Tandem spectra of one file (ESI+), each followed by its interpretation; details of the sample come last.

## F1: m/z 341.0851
147.092=6
165.053=100 [C7H10NaO3+]
165.103=6
199.022=9 [C6H8NaO6+]
237.092=14
255.102=31
256.062=17
273.113=5
299.093=5
341.085=33 [C13H18NaO9+ (precursor)]
ID: Likely formula C13H18O9 ([M+Na]+, ion C13H18NaO9+). (p = 0.93). Collision energy 20.

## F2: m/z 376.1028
165.055=15 [C9H9O3+]
200.071=100 [C12H10NO2+]
332.025=6
376.103=14 [C18H18NO8+ (precursor)]
ID: Formula only (level 4): ion C18H18NO8+; adduct uncertain. Collision energy 20.

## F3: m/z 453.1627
70.029=36 [C3H4NO+]
70.065=7 [C4H8N+]
110.071=6 [C5H8N3+]
114.067=5 [C4H8N3O+]
120.081=100 [C8H10N+]
127.050=27 [C5H7N2O2+]
129.066=5 [C5H9N2O2+]
145.061=20 [C5H9N2O3+]
147.044=9 [C9H7O2+]
166.087=59 [C9H12NO2+]
173.056=27 [C6H9N2O4+]
183.033=5
189.102=11 [C11H13N2O+]
218.082=6 [C12H12NO3+]
227.023=7
235.108=54 [C12H15N2O3+]
277.166=6 [C14H21N4O2+]
281.114=17 [C13H17N2O5+]
ID: Likely formula C19H24N4O9 ([M+H]+, ion C19H25N4O9+). Class: Polypeptides. (p = 0.96). Collision energy 40.
Structure candidates for C19H24N4O9 [M+H]+, most likely first: NC(CC(=O)O)C(=O)NCC(=O)NC(CC(=O)O)C(=O)NC(Cc1ccccc1)C(=O)O (in silico), p=13% | NC(CC(=O)O)C(=O)NCC(=O)NC(CC(=O)NC(Cc1ccccc1)C(=O)O)C(=O)O (in silico), p=3% | something else, p=84%

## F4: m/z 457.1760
127.039=11 [C6H7O3+]
155.118=62 [C8H15N2O+]
166.086=6 [C9H12NO2+]
171.077=18 [C7H11N2O3+]
205.064=43
229.064=5
255.102=5
257.059=12 [C10H13N2O4S+]
274.086=5 [C10H16N3O4S+]
292.096=100
299.092=7
318.145=5 [C16H20N3O4+]
368.128=7 [C16H22N3O5S+ (loss of C3H7NO2)]
370.143=7 [C16H24N3O5S+ (loss of C3H5NO2)]
457.177=31 [C19H29N4O7S+ (precursor)]
ID: Likely formula C19H28N4O7S ([M+H]+, ion C19H29N4O7S+). (p = 0.97). Collision energy 20.

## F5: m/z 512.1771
151.039=2 [C8H7O3+]
168.102=50 [C9H14NO2+]
336.144=4 [C17H22NO6+]
512.177=100 [C23H30NO12+ (precursor)]
ID: Ion formula probably C23H30NO12+. Class: Tannins. (p = 0.89). Collision energy 15.

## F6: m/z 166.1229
71.086=3 [C5H11+ (loss of C5H5NO)]
96.045=32 [C5H6NO+ (loss of C5H10)]
120.081=3 [C8H10N+ (loss of C2H6O)]
142.967=2
148.112=2 [C10H14N+ (loss of H2O)]
166.123=100 [C10H16NO+ (precursor)]
ID: Composition C10H16NO+; not identified further. (p = 0.99). Collision energy 20.

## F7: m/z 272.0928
62.060=10 [C2H8NO+]
84.960=16
85.028=6 [C4H5O2+]
91.054=12 [C7H7+]
126.982=6 [C3H4NaO2S+]
130.050=6 [C5H8NO3+]
140.017=56 [C6H6NOS+]
141.020=62
152.032=12 [C5H7NNaO3+]
167.035=18
182.027=8
183.030=13
184.077=12 [C7H15NNaOS+ (loss of C3H4O3)]
186.020=80 [C5H9NNaO3S+ (loss of C5H10O)]
192.911=17
194.096=11
200.894=6
209.046=21
218.905=7
230.082=10 [C8H17NNaO3S+ (loss of C2H2O)]
249.035=9
272.092=100 [C10H19NNaO4S+ (precursor)]
ID: Likely formula C10H19NO4S ([M+Na]+, ion C10H19NNaO4S+). (p = 0.97). Collision energy 30.
Structure candidates for C10H19NO4S [M+Na]+, most likely first: N-acetylfelinine*, CC(=O)NC(CSC(C)(C)CCO)C(=O)O, p=14% | something else, p=86%

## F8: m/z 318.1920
60.081=3 [C3H10N+]
85.029=11 [C4H5O2+]
99.044=16 [C5H7O2+]
117.055=5 [C5H9O3+]
143.071=2 [C7H11O3+]
178.226=1
179.070=2
194.002=2
201.076=27 [C9H13O5+]
249.040=2
249.054=3
259.024=1
259.118=2 [C12H19O6+ (loss of C3H9N)]
272.210=2
276.077=2
277.034=6
277.049=15
278.032=2
278.047=5
295.060=3
295.090=8
318.192=100 [C15H28NO6+ (precursor)]
ID: Lipid: CAR 8:1;O2 (C15H27NO6, [M+H]+). Collision energy 20.

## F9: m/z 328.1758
56.965=6
60.081=6 [C3H10N+]
79.054=4 [C6H7+]
84.081=5 [C5H10N+]
85.029=100 [C4H5O2+]
91.054=5 [C7H7+]
93.070=4 [C7H9+]
107.049=9 [C7H7O+]
111.080=6 [C7H11O+]
124.076=7 [C7H10NO+]
125.023=8 [C6H5O3+]
139.076=23 [C8H11O2+]
142.017=4
151.039=6 [C8H7O3+]
152.070=7 [C8H10NO2+]
160.028=6
167.070=14 [C9H11O3+]
220.028=7
238.038=7
258.008=4
ID: Composition C16H26NO6+; not identified further. (p = 0.98). Collision energy 50.

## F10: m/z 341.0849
165.053=100 [C7H10NaO3+]
199.022=9 [C6H8NaO6+]
255.102=7
341.085=99 [C13H18NaO9+ (precursor)]
ID: Likely formula C13H18O9 ([M+Na]+, ion C13H18NaO9+). (p = 0.94). Collision energy 15.

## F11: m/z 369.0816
118.065=6
150.984=6
193.049=100 [C10H9O4+]
194.053=7
208.005=6
ID: Likely formula C16H16O10 ([M+H]+, ion C16H17O10+). (p = 0.94). Collision energy 50.

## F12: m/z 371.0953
195.063=42 [C8H12NaO4+]
371.095=100 [C14H20NaO10+ (precursor)]
ID: Composition C14H20NaO10+; not identified further. (p = 0.99). Collision energy 10.

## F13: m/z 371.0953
195.063=100 [C8H12NaO4+]
ID: Composition C14H20NaO10+; not identified further. (p = 0.99). Collision energy 25.

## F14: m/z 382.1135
81.034=45 [C5H5O+]
148.112=21 [C10H14N+]
206.081=100 [C11H12NO3+]
206.118=5 [C12H16NO2+]
279.970=8
ID: Ion formula probably C17H20NO9+. (p = 0.60). Collision energy 30.

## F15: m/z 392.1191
149.023=5 [C8H5O3+]
181.049=7 [C9H9O4+]
199.060=100 [C9H11O5+]
216.086=4 [C9H14NO5+]
392.118=10 [C15H22NO11+ (precursor)]
ID: Composition C15H22NO11+; not identified further. (p = 0.92). Collision energy 10.

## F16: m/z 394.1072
84.045=5 [C4H6NO+]
136.040=5 [C7H6NO2+]
193.061=6 [C9H9N2O3+]
208.043=100 [C10H10NO2S+]
218.081=6 [C12H12NO3+]
277.065=10 [C13H13N2O3S+]
319.075=7 [C15H15N2O4S+ (loss of C2H5NO2)]
352.096=5 [C15H18N3O5S+ (loss of C2H2O)]
394.109=6 [C17H20N3O6S+ (precursor)]
ID: Likely formula C17H19N3O6S ([M+H]+, ion C17H20N3O6S+). Class: Carboxylic acids and derivatives. (p = 0.74). Collision energy 20.

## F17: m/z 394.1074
136.040=4 [C7H6NO2+]
193.061=9 [C9H9N2O3+]
208.043=100 [C10H10NO2S+]
211.072=4 [C9H11N2O4+]
218.081=5 [C12H12NO3+]
277.064=9 [C13H13N2O3S+]
291.080=5 [C14H15N2O3S+]
301.065=6 [C15H13N2O3S+ (loss of C2H7NO3)]
319.075=26 [C15H15N2O4S+ (loss of C2H5NO2)]
352.096=8 [C15H18N3O5S+ (loss of C2H2O)]
376.097=5 [C17H18N3O5S+ (loss of H2O)]
394.108=39 [C17H20N3O6S+ (precursor)]
ID: Likely formula C17H19N3O6S ([M+H]+, ion C17H20N3O6S+). Class: Carboxylic acids and derivatives. (p = 0.74). Collision energy 15.

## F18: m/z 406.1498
202.086=55 [C12H12NO2+]
202.122=8 [C13H16NO+]
230.117=100 [C14H16NO2+]
ID: Ion formula probably C20H24NO8+. (p = 0.57). Collision energy 80.

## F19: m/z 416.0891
180.102=1 [C10H14NO2+]
206.025=5
233.054=4 [C9H10N2NaO4+]
240.123=1
259.075=1 [C10H15N2O4S+]
331.023=1
341.056=1 [C15H14N2NaO4S+ (loss of C2H5NO2)]
359.067=3 [C15H16N2NaO5S+ (loss of C2H3NO)]
398.081=1
416.089=100 [C17H19N3NaO6S+ (precursor)]
ID: Composition C17H19N3NaO6S+; not identified further. Class: Carboxylic acids and derivatives. Another ion of the same compound would help confirm this. (p = 0.92). Collision energy 25.

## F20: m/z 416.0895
180.102=1 [C10H14NO2+]
206.025=1
233.053=2 [C9H10N2NaO4+]
240.122=1
416.089=100 [C17H19N3NaO6S+ (precursor)]
ID: Composition C17H19N3NaO6S+; not identified further. Class: Carboxylic acids and derivatives. Another ion of the same compound would help confirm this. (p = 0.92). Collision energy 20.

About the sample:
Organism listed for the study: Homo sapiens
Data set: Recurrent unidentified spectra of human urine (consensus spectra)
